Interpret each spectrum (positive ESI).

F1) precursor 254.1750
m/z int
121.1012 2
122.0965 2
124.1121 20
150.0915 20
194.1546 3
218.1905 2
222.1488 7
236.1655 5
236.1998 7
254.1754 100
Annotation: The ion is C14H24NO3+. (p = 0.97). RT 3.6 min.
Candidates for C14H23NO3 [M+H]+, with the chance of each: COCC1(CO)C(=O)C2(C3CCC3)CCN1CC2, p=0.17; COCC1(CO)C(=O)C2CCN1C(C1CCC1)C2, p=0.07; other, p=0.76
Annotated peaks: 121.1012: C9H13+ (C5H11NO3 lost); 122.0965: C8H12N+ (C6H12O3 lost); 124.1121: C8H14N+ (C6H10O3 lost); 150.0915: C9H12NO+ (C5H12O2 lost); 194.1546: C12H20NO+ (C2H4O2 lost); 222.1488: C13H20NO2+ (CH4O lost); 236.1655: C14H22NO2+ (H2O lost); 254.1754: precursor

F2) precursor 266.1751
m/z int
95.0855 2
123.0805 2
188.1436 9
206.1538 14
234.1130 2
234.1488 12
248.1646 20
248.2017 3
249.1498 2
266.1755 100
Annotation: The ion is C15H24NO3+. (p = 1.00). RT 3.7 min.
Annotated peaks: 95.0855: C7H11+ (C8H13NO3 lost); 123.0805: C8H11O+ (C7H13NO2 lost); 188.1436: C13H18N+ (C2H6O3 lost); 206.1538: C13H20NO+ (C2H4O2 lost); 234.1488: C14H20NO2+ (CH4O lost); 248.1646: C15H22NO2+ (H2O lost); 266.1755: precursor

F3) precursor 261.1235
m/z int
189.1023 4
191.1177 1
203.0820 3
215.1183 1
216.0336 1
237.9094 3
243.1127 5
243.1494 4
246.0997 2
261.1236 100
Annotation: The ion is C14H17N2O3+. (p = 0.98). RT 3.9 min.
Annotated peaks: 189.1023: C11H13N2O+ (C3H4O2 lost); 191.1177: C11H15N2O+ (C3H2O2 lost); 203.0820: C11H11N2O2+ (C3H6O lost); 215.1183: C13H15N2O+ (CH2O2 lost); 243.1127: C14H15N2O2+ (H2O lost); 246.0997: C13H14N2O3+•; 261.1236: precursor

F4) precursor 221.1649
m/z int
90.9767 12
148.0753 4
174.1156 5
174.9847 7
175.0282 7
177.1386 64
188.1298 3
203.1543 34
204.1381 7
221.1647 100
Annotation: Likely formula C13H20N2O ([M+H]+, ion C13H21N2O+). (p = 0.72). RT 3.9 min.
Candidates for C13H20N2O [M+H]+, with the chance of each: CC1CCc2nc(C3CCC(C)O3)[nH]c2C1, p=0.12; CC1CCC(c2nc3c([nH]2)CCCC3C)O1, p=0.03; other, p=0.85
Annotated peaks: 148.0753: C9H10NO+ (C4H11N lost); 177.1386: C11H17N2+ (C2H4O lost); 203.1543: C13H19N2+ (H2O lost); 204.1381: C13H18NO+ (NH3 lost); 221.1647: precursor

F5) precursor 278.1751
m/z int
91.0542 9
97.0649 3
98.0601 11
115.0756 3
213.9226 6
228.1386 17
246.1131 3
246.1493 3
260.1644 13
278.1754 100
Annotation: Likely formula C16H23NO3 ([M+H]+, ion C16H24NO3+). (p = 0.85). RT 3.9 min.
Annotated peaks: 91.0542: C7H7+ (C9H17NO3 lost); 97.0649: C6H9O+ (C10H15NO2 lost); 98.0601: C5H8NO+ (C11H16O2 lost); 115.0756: C6H11O2+ (C10H13NO lost); 228.1386: C15H18NO+ (CH6O2 lost); 246.1493: C15H20NO2+ (CH4O lost); 260.1644: C16H22NO2+ (H2O lost); 278.1754: precursor

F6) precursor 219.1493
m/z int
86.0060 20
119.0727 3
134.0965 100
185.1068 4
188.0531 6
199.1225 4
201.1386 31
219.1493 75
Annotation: Likely formula C13H18N2O ([M+H]+, ion C13H19N2O+). (p = 0.91). RT 4.0 min.
Annotated peaks: 134.0965: C9H12N+ (C4H7NO lost); 201.1386: C13H17N2+ (H2O lost); 219.1493: precursor

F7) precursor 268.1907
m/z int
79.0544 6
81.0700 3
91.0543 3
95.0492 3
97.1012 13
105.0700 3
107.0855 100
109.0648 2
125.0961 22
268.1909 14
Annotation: The ion is C15H26NO3+. (p = 1.00). RT 4.0 min.
Annotated peaks: 79.0544: C6H7+ (C9H19NO3 lost); 97.1012: C7H13+ (C8H13NO3 lost); 107.0855: C8H11+ (C7H15NO3 lost); 125.0961: C8H13O+ (C7H13NO2 lost); 268.1909: precursor

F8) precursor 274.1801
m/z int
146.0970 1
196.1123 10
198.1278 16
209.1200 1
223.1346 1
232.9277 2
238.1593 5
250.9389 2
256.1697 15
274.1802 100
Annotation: Likely formula C17H23NO2 ([M+H]+, ion C17H24NO2+). (p = 0.71). RT 4.1 min.
Annotated peaks: 146.0970: C10H12N+ (C7H12O2 lost); 196.1123: C14H14N+ (C3H10O2 lost); 198.1278: C14H16N+ (C3H8O2 lost); 238.1593: C17H20N+ (2 H2O lost); 256.1697: C17H22NO+ (H2O lost); 274.1802: precursor

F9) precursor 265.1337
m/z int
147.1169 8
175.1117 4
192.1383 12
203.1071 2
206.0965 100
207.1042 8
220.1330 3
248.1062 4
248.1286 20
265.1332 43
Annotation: The ion is C17H17N2O+. (p = 0.98). RT 4.1 min.
Annotated peaks: 206.0965: C15H12N+ (C2H5NO lost); 265.1332: precursor

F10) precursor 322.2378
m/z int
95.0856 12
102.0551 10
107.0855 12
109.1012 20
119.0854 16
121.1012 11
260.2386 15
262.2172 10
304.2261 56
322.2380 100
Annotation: The ion is C19H32NO3+. (p = 0.98). RT 4.1 min.
Annotated peaks: 95.0856: C7H11+; 102.0551: C4H8NO2+; 107.0855: C8H11+; 109.1012: C8H13+; 119.0854: C9H11+; 121.1012: C9H13+; 262.2172: C17H28NO+ (C2H4O2 lost); 304.2261: C19H30NO2+ (H2O lost); 322.2380: precursor

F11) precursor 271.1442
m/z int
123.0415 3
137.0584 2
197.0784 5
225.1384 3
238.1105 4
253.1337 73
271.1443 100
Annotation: Likely formula C16H18N2O2 ([M+H]+, ion C16H19N2O2+). (p = 0.87). RT 4.3 min.
Annotated peaks: 253.1337: C16H17N2O+ (H2O lost); 271.1443: precursor

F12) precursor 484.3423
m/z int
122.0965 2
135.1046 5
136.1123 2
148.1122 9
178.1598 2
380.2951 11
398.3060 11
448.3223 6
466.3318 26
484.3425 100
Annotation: The ion is C30H46NO4+. (p = 0.99). RT 4.4 min.
Annotated peaks: 122.0965: C8H12N+; 135.1046: C9H13N+•; 136.1123: C9H14N+; 148.1122: C10H14N+; 178.1598: C12H20N+; 380.2951: C26H38NO+ (C4H8O3 lost); 398.3060: C26H40NO2+ (C4H6O2 lost); 448.3223: C30H42NO2+ (2 H2O lost); 466.3318: C30H44NO3+ (H2O lost); 484.3425: precursor

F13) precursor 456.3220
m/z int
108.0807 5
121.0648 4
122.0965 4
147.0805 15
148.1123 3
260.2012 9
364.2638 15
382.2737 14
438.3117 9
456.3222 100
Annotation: Likely formula C27H41N3O3 ([M+H]+, ion C27H42N3O3+). (p = 0.85). RT 4.5 min.
Annotated peaks: 108.0807: C7H10N+; 121.0648: C8H9O+; 122.0965: C8H12N+; 147.0805: C10H11O+; 148.1123: C10H14N+; 260.2012: C17H26NO+ (C10H16N2O2 lost); 364.2638: C25H34NO+ (C2H8N2O2 lost); 382.2737: C25H36NO2+ (C2H6N2O lost); 438.3117: C27H40N3O2+ (H2O lost); 456.3222: precursor

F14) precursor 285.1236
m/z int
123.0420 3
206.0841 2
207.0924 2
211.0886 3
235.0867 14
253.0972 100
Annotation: Likely formula C16H16N2O3 ([M+H]+, ion C16H17N2O3+). (p = 0.96). RT 4.6 min.
Annotated peaks: 235.0867: C15H11N2O+ (CH6O2 lost); 253.0972: C15H13N2O2+ (CH4O lost)

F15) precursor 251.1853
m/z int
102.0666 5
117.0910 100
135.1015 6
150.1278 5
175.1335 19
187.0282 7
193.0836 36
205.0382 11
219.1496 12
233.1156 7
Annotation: Likely formula C12H26O5 ([M+H]+, ion C12H27O5+). Class: Organooxygen compounds. (p = 0.96). RT 4.6 min.
Candidates for C12H26O5 [M+H]+, with the chance of each: Tetrapropylene glycol, CC(O)COC(C)COC(C)COC(C)CO, p=0.45; CC(O)COC(C)COCC(C)OCC(C)O, p=0.08; CC(O)COCC(C)OC(C)COCC(C)O, p=0.07; 1-[2-[2-(2-hydroxypropoxy)propoxy]propoxy]propan-2-ol, CC(O)COCC(C)OCC(C)OCC(C)O, p=0.05; CC(CO)OC(C)COCC(C)OC(C)CO (in silico), p=0.03; other, p=0.32
Annotated peaks: 117.0910: C6H13O2+ (C6H14O3 lost); 135.1015: C6H15O3+ (C6H12O2 lost); 175.1335: C9H19O3+ (C3H8O2 lost)

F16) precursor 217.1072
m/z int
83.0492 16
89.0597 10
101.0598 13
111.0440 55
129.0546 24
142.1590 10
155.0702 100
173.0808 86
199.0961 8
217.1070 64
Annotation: The ion is C10H17O5+. (p = 0.99). RT 4.6 min.
Annotated peaks: 83.0492: C5H7O+ (C5H10O4 lost); 89.0597: C4H9O2+ (C6H8O3 lost); 101.0598: C5H9O2+ (C5H8O3 lost); 111.0440: C6H7O2+ (C4H10O3 lost); 129.0546: C6H9O3+ (C4H8O2 lost); 155.0702: C8H11O3+ (C2H6O2 lost); 173.0808: C8H13O4+ (C2H4O lost); 199.0961: C10H15O4+ (H2O lost); 217.1070: precursor

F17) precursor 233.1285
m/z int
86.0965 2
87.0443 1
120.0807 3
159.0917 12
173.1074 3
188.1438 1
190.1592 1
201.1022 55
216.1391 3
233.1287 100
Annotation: Likely formula C13H16N2O2 ([M+H]+, ion C13H17N2O2+). (p = 0.73). RT 4.6 min.
Annotated peaks: 120.0807: C8H10N+ (C5H7NO2 lost); 159.0917: C10H11N2+ (C3H6O2 lost); 173.1074: C11H13N2+ (C2H4O2 lost); 201.1022: C12H13N2O+ (CH4O lost); 233.1287: precursor

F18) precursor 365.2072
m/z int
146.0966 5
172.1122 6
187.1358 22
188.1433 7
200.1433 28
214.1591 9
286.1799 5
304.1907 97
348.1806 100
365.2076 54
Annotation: The ion is C19H29N2O5+. (p = 0.98). RT 4.8 min.
Annotated peaks: 146.0966: C10H12N+; 172.1122: C12H14N+ (C7H15NO5 lost); 187.1358: C13H17N+•; 188.1433: C13H18N+ (C6H11NO5 lost); 200.1433: C14H18N+ (C5H11NO5 lost); 214.1591: C15H20N+ (C4H9NO5 lost); 286.1799: C18H24NO2+ (CH5NO3 lost); 304.1907: C18H26NO3+ (CH3NO2 lost); 348.1806: C19H26NO5+ (NH3 lost); 365.2076: precursor

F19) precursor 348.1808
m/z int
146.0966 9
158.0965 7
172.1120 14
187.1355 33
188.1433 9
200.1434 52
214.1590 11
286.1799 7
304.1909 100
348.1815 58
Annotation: Ion formula probably C19H26NO5+. (p = 0.71). RT 4.8 min.
Annotated peaks: 146.0966: C10H12N+; 158.0965: C11H12N+ (C8H14O5 lost); 172.1120: C12H14N+ (C7H12O5 lost); 187.1355: C13H17N+•; 188.1433: C13H18N+ (C6H8O5 lost); 200.1434: C14H18N+ (C5H8O5 lost); 214.1590: C15H20N+ (C4H6O5 lost); 286.1799: C18H24NO2+ (CH2O3 lost); 304.1909: C18H26NO3+ (CO2 lost); 348.1815: precursor

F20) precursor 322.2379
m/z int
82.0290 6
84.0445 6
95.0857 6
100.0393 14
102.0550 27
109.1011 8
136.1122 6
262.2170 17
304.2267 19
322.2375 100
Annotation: The ion is C19H32NO3+. (p = 0.98). RT 4.8 min.
Annotated peaks: 82.0290: C4H4NO+; 84.0445: C4H6NO+; 95.0857: C7H11+; 100.0393: C4H6NO2+; 102.0550: C4H8NO2+; 109.1011: C8H13+; 136.1122: C9H14N+ (C10H18O3 lost); 262.2170: C17H28NO+ (C2H4O2 lost); 304.2267: C19H30NO2+ (H2O lost); 322.2375: precursor

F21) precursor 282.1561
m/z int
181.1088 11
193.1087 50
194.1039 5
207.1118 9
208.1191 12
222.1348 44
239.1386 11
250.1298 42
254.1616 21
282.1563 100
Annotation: Likely formula C12H19N5O3 ([M+H]+, ion C12H20N5O3+). (p = 0.97). RT 4.8 min.
Annotated peaks: 181.1088: C8H13N4O+ (C4H7NO2 lost); 193.1087: C9H13N4O+ (C3H7NO2 lost); 194.1039: C8H12N5O+ (C4H8O2 lost); 207.1118: C9H13N5O+•; 208.1191: C9H14N5O+ (C3H6O2 lost); 222.1348: C10H16N5O+ (C2H4O2 lost); 250.1298: C11H16N5O2+ (CH4O lost); 254.1616: C11H20N5O2+ (CO lost); 282.1563: precursor

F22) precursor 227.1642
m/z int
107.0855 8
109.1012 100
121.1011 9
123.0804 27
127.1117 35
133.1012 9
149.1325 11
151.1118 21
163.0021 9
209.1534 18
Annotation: The ion is C13H23O3+. (p = 1.00). RT 4.9 min.
Annotated peaks: 107.0855: C8H11+ (C5H12O3 lost); 109.1012: C8H13+ (C5H10O3 lost); 121.1011: C9H13+ (C4H10O3 lost); 123.0804: C8H11O+ (C5H12O2 lost); 127.1117: C8H15O+ (C5H8O2 lost); 133.1012: C10H13+ (C3H10O3 lost); 149.1325: C11H17+ (C2H6O3 lost); 151.1118: C10H15O+ (C3H8O2 lost); 209.1534: C13H21O2+ (H2O lost)

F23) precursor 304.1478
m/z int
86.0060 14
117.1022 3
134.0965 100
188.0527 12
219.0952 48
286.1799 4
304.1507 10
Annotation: Likely formula C16H21N3OS ([M+H]+, ion C16H22N3OS+). (p = 0.95). RT 4.9 min.
Candidates for C16H21N3OS [M+H]+, with the chance of each: CNC(C)C(=O)N(C)C(Cc1ccccc1)c1nccs1 (in silico), p=0.11; other, p=0.89
Annotated peaks: 86.0060: C3H4NS+; 134.0965: C9H12N+ (C7H10N2OS lost); 188.0527: C11H10NS+ (C5H12N2O lost); 219.0952: C12H15N2S+ (C4H7NO lost); 304.1507: precursor

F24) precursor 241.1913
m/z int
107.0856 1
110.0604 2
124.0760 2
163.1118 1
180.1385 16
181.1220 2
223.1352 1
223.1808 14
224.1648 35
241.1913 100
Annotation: The ion is C13H25N2O2+. (p = 0.98). RT 5.1 min.
Annotated peaks: 110.0604: C6H8NO+ (C7H17NO lost); 124.0760: C7H10NO+ (C6H15NO lost); 180.1385: C11H18NO+ (C2H7NO lost); 181.1220: C11H17O2+ (C2H8N2 lost); 223.1808: C13H23N2O+ (H2O lost); 224.1648: C13H22NO2+ (NH3 lost); 241.1913: precursor

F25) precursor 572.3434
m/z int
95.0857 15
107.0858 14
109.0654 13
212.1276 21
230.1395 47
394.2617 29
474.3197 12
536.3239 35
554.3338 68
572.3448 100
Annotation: The ion is C29H50NO10+. (p = 0.94). RT 5.1 min.
Annotated peaks: 95.0857: C7H11+; 107.0858: C8H11+; 109.0654: C7H9O+; 212.1276: C11H18NO3+; 230.1395: C11H20NO4+; 474.3197: C28H44NO5+ (CH6O5 lost); 536.3239: C29H46NO8+ (2 H2O lost); 554.3338: C29H48NO9+ (H2O lost); 572.3448: precursor

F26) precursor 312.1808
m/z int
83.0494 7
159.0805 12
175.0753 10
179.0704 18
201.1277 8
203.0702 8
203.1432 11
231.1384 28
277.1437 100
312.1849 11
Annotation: Likely formula C16H22O5 ([M+NH4]+, ion C16H26NO5+). (p = 0.97). RT 5.3 min.
Annotated peaks: 83.0494: C5H7O+; 159.0805: C11H11O+ (C5H15NO4 lost); 179.0704: C10H11O3+ (C6H15NO2 lost); 201.1277: C14H17O+ (C2H9NO4 lost); 203.1432: C14H19O+ (C2H7NO4 lost); 231.1384: C15H19O2+ (CH7NO3 lost); 277.1437: C16H21O4+ (H2O + NH3 lost)

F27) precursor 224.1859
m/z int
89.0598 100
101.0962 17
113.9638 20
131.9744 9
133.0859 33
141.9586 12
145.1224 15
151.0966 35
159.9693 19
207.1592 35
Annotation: C10H22O4, seen as [M+NH4]+; assigned to Triethylene glycol monobutyl ether, CCCCOCCOCCOCCO. (p = 0.99). RT 5.3 min.
Candidates for C10H22O4 [M+NH4]+, with the chance of each: Triethylene glycol monobutyl ether, CCCCOCCOCCOCCO, p=0.99; other, p=0.01
Annotated peaks: 89.0598: C4H9O2+ (C6H17NO2 lost); 101.0962: C6H13O+ (C4H13NO3 lost); 145.1224: C8H17O2+ (C2H9NO2 lost); 151.0966: C6H15O4+ (C4H11N lost); 207.1592: C10H23O4+ (NH3 lost)

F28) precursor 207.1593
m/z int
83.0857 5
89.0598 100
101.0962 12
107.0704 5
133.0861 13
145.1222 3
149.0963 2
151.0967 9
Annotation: The ion is C10H23O4+. Class: Organooxygen compounds. (p = 1.00). RT 5.3 min.
Annotated peaks: 83.0857: C6H11+ (C4H12O4 lost); 89.0598: C4H9O2+ (C6H14O2 lost); 101.0962: C6H13O+ (C4H10O3 lost); 107.0704: C4H11O3+ (C6H12O lost); 133.0861: C6H13O3+ (C4H10O lost); 151.0967: C6H15O4+ (C4H8 lost)

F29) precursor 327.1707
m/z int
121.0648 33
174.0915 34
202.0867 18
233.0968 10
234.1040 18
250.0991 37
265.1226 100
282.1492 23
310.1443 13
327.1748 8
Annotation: The ion is C19H23N2O3+. (p = 0.91). RT 5.4 min.
Annotated peaks: 121.0648: C8H9O+; 174.0915: C11H12NO+ (C8H11NO2 lost); 202.0867: C12H12NO2+ (C7H11NO lost); 233.0968: C17H13O+ (C2H10N2O2 lost); 234.1040: C17H14O+•; 250.0991: C17H14O2+•; 265.1226: C18H17O2+ (CH6N2O lost); 282.1492: C18H20NO2+ (CH3NO lost); 310.1443: C19H20NO3+ (NH3 lost)

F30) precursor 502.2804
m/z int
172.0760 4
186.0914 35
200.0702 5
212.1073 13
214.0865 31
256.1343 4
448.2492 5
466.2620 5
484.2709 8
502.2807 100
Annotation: Ion formula probably C28H40NO7+. (p = 0.71). RT 5.4 min.
Annotated peaks: 172.0760: C11H10NO+; 186.0914: C12H12NO+; 200.0702: C12H10NO2+; 212.1073: C14H14NO+; 214.0865: C13H12NO2+; 256.1343: C16H18NO2+; 448.2492: C28H34NO4+ (3 H2O lost); 484.2709: C28H38NO6+ (H2O lost); 502.2807: precursor

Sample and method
Source given for the study: environmental samples
MS platform: Q Exactive
Setting: oxycline
Method: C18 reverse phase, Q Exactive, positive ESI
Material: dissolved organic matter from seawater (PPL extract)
Extract: solid phase extraction (PPL), methanol
Data set: Lab ETNP 2017 and 2018
